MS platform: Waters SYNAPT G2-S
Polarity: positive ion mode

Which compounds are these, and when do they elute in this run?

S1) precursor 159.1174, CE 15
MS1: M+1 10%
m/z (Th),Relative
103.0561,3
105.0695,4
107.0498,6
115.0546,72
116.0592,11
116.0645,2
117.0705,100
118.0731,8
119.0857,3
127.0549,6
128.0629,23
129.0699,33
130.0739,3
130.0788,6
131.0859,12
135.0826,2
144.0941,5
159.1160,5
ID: Composition C12H15+; not identified further. Observed at 6.1 min.
Peak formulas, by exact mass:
- 159.1160 C12H15+ precursor
- 131.0859 C10H11+ (loss of C2H4)
- 129.0699 C10H9+ (loss of C2H6)
- 117.0705 C9H9+ (loss of C3H6)
- 115.0546 C9H7+ (loss of C3H8)
- 105.0695 C8H9+ (loss of C4H6)

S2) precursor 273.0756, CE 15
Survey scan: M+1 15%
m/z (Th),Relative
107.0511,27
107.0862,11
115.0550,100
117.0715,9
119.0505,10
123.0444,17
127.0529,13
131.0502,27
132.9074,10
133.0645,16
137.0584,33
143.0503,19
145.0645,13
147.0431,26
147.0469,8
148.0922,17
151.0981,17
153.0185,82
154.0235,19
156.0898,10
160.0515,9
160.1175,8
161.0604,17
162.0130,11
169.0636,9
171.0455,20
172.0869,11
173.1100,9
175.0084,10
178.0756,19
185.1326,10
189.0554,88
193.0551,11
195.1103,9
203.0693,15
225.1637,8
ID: Likely formula C15H12O5 ([M+H]+, ion C15H13O5+). Observed at 6.5 min.
Peak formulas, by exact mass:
- 203.0693 C12H11O3+ (loss of C3H2O2)
- 189.0554 C11H9O3+ (loss of C4H4O2)
- 171.0455 C11H7O2+ (loss of C4H6O3)
- 169.0636 C12H9O+ (loss of C3H4O4)
- 161.0604 C10H9O2+ (loss of C5H4O3)
- 153.0185 C7H5O4+ (loss of C8H8O)
- 147.0431 C9H7O2+ (loss of C6H6O3)
- 145.0645 C10H9O+ (loss of C5H4O4)
- 143.0503 C10H7O+ (loss of C5H6O4)
- 133.0645 C9H9O+ (loss of C6H4O4)
- 131.0502 C9H7O+ (loss of C6H6O4)
- 127.0529 C10H7+ (loss of C5H6O5)
- 123.0444 C7H7O2+ (loss of C8H6O3)
- 119.0505 C8H7O+ (loss of C7H6O4)
- 115.0550 C9H7+ (loss of C6H6O5)
Ranked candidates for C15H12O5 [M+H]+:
- naringenin, O=C1CC(c2ccc(O)cc2)Oc2cc(O)cc(O)c21, p=16%
- Naringenin chalcone, O=C(C=Cc1ccc(O)cc1)c1c(O)cc(O)cc1O, p=10%
- Cc1cc(O)c(C(=O)C=Cc2ccc(O)cc2)c(=O)o1, p=6%
- Cc1cc(O)c(C(=O)C=Cc2ccccc2O)c(=O)o1, p=4%
- Cc1cc(O)c(C(=O)C=Cc2cccc(O)c2)c(=O)o1, p=3%
- not listed, p=61%

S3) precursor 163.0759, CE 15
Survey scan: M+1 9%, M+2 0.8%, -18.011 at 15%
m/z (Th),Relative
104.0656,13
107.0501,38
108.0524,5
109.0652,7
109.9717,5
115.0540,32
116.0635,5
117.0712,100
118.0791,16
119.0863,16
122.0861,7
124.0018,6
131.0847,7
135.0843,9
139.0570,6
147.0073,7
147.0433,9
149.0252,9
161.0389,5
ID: Composition C10H11O2+; not identified further. Observed at 6.1 min.
Peak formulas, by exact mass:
- 147.0433 C9H7O2+ (loss of CH4)
- 119.0863 C9H11+ (loss of CO2)
- 117.0712 C9H9+ (loss of CH2O2)
- 115.0540 C9H7+ (loss of CH4O2)
- 109.0652 C7H9O+ (loss of C3H2O)
- 107.0501 C7H7O+ (loss of C3H4O)

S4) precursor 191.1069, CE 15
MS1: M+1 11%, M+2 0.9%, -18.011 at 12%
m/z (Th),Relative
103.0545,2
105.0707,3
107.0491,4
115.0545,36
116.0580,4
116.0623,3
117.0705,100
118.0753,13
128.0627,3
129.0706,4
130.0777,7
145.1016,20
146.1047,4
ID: Composition C12H15O2+; not identified further. Observed at 6.3 min.
Peak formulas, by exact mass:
- 145.1016 C11H13+ (loss of CH2O2)
- 129.0706 C10H9+ (loss of C2H6O2)
- 117.0705 C9H9+ (loss of C3H6O2)
- 115.0545 C9H7+ (loss of C3H8O2)

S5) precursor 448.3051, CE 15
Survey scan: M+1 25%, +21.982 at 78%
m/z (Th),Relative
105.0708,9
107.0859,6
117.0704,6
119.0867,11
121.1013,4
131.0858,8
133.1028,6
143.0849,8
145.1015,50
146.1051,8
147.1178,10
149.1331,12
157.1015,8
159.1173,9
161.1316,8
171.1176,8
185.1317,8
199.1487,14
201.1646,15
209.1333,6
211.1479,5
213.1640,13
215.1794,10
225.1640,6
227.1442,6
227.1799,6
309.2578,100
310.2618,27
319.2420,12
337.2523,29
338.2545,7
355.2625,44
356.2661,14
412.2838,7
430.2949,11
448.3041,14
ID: Composition C26H42NO5+; not identified further. Class: Steroids and steroid derivatives. Observed at 7.2 min.
Peak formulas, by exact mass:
- 448.3041 C26H42NO5+ precursor
- 430.2949 C26H40NO4+ (loss of H2O)
- 412.2838 C26H38NO3+ (loss of 2 H2O)
- 355.2625 C24H35O2+ (loss of C2H7NO3)
- 337.2523 C24H33O+ (loss of C2H9NO4)
- 319.2420 C24H31+ (loss of C2H11NO5)
- 309.2578 C23H33+ (loss of C3H9NO5)
- 227.1799 C17H23+
- 227.1442 C16H19O+
- 225.1640 C17H21+
- 215.1794 C16H23+
- 213.1640 C16H21+
- 211.1479 C16H19+
- 209.1333 C16H17+
- 201.1646 C15H21+
- 199.1487 C15H19+
- 185.1317 C14H17+
- 171.1176 C13H15+
- 161.1316 C12H17+
- 159.1173 C12H15+
- 157.1015 C12H13+
- 149.1331 C11H17+
- 147.1178 C11H15+
- 145.1015 C11H13+
- 143.0849 C11H11+
- 131.0858 C10H11+
- 121.1013 C9H13+
- 119.0867 C9H11+
- 117.0704 C9H9+
- 107.0859 C8H11+
- 105.0708 C8H9+

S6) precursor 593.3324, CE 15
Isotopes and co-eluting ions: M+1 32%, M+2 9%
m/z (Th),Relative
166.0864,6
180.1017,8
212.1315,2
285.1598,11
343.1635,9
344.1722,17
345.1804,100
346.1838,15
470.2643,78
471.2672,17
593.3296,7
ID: Likely formula C33H44N4O6 ([M+H]+, ion C33H45N4O6+). Class: Tetrapyrroles and derivatives. Observed at 6.2 min.
Peak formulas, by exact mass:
- 593.3296 C33H45N4O6+ precursor
- 470.2643 C26H36N3O5+ (loss of C7H9NO)
- 345.1804 C19H25N2O4+
- 285.1598 C17H21N2O2+
- 180.1017 C10H14NO2+
- 166.0864 C9H12NO2+
Ranked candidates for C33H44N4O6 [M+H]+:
- Urobilinogen, CCC1=C(C)C(Cc2[nH]c(Cc3[nH]c(CC4NC(=O)C(C)=C4CC)c(C)c3CCC(=O)O)c(CCC(=O)O)c2C)NC1=O, p=49%
- CCC1=C(C)C(Cc2[nH]c(Cc3[nH]c(CC4NC(=O)C(CC)=C4C)c(C)c3CCC(=O)O)c(CCC(=O)O)c2C)NC1=O, p=3%
- CCC=C(C)C(Cc1[nH]c(C=C2N=C(CC3NC(=O)C(C)=C3CC)C(C)=C2CCC(=O)O)c(CCC(=O)O)c1C)NC=O, p=3%
- not listed, p=45%

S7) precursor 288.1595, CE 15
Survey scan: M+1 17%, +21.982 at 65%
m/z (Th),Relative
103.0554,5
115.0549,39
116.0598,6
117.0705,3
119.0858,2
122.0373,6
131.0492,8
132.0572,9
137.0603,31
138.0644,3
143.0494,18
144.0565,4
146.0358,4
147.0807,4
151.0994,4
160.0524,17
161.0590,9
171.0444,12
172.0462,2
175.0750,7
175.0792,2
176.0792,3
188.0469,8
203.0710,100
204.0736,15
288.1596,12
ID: Composition C17H22NO3+; not identified further. Class: Phenols. Observed at 7.0 min.
Peak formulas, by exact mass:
- 288.1596 C17H22NO3+ precursor
- 203.0710 C12H11O3+ (loss of C5H11N)
- 175.0750 C11H11O2+ (loss of C6H11NO)
- 171.0444 C11H7O2+ (loss of C6H15NO)
- 161.0590 C10H9O2+ (loss of C7H13NO)
- 143.0494 C10H7O+ (loss of C7H15NO2)
- 137.0603 C8H9O2+ (loss of C9H13NO)
- 131.0492 C9H7O+ (loss of C8H15NO2)
- 115.0549 C9H7+ (loss of C8H15NO3)
- 103.0554 C8H7+ (loss of C9H15NO3)

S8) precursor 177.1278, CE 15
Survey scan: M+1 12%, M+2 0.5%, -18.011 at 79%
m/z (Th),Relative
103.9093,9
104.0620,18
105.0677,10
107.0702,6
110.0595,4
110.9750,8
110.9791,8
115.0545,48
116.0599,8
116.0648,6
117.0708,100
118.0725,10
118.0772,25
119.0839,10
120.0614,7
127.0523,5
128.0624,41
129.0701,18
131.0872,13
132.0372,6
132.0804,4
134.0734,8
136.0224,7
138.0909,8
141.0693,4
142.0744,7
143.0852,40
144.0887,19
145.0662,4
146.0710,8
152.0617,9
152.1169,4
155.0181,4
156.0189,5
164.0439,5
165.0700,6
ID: Composition C12H17O+; not identified further. Observed at 6.3 min.
Peak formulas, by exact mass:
- 143.0852 C11H11+ (loss of CH6O)
- 129.0701 C10H9+ (loss of C2H8O)
- 117.0708 C9H9+ (loss of C3H8O)
- 115.0545 C9H7+ (loss of C3H10O)

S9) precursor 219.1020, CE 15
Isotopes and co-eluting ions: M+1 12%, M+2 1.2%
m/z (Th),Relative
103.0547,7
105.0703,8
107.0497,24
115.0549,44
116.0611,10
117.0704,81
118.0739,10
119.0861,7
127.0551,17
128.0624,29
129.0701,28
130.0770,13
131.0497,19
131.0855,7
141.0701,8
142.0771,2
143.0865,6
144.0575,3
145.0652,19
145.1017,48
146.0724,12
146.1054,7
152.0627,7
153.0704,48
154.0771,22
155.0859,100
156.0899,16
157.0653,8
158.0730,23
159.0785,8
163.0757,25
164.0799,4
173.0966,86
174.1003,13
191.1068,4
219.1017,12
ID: Composition C13H15O3+; not identified further. Observed at 6.2 min.
Peak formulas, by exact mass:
- 219.1017 C13H15O3+ precursor
- 173.0966 C12H13O+ (loss of CH2O2)
- 163.0757 C10H11O2+ (loss of C3H4O)
- 157.0653 C11H9O+ (loss of C2H6O2)
- 155.0859 C12H11+ (loss of CH2O2 + H2O)
- 153.0704 C12H9+ (loss of CH6O3)
- 145.1017 C11H13+ (loss of C2H2O3)
- 145.0652 C10H9O+ (loss of C3H6O2)
- 143.0865 C11H11+ (loss of C2H4O3)
- 141.0701 C11H9+ (loss of C2H6O3)
- 131.0855 C10H11+ (loss of C3H4O3)
- 131.0497 C9H7O+ (loss of C4H8O2)
- 129.0701 C10H9+ (loss of C3H6O3)
- 127.0551 C10H7+ (loss of C3H8O3)
- 119.0861 C9H11+ (loss of C4H4O3)
- 117.0704 C9H9+ (loss of C4H6O3)
- 115.0549 C9H7+ (loss of C4H8O3)
- 107.0497 C7H7O+ (loss of C6H8O2)
- 105.0703 C8H9+ (loss of C5H6O3)
- 103.0547 C8H7+ (loss of C5H8O3)
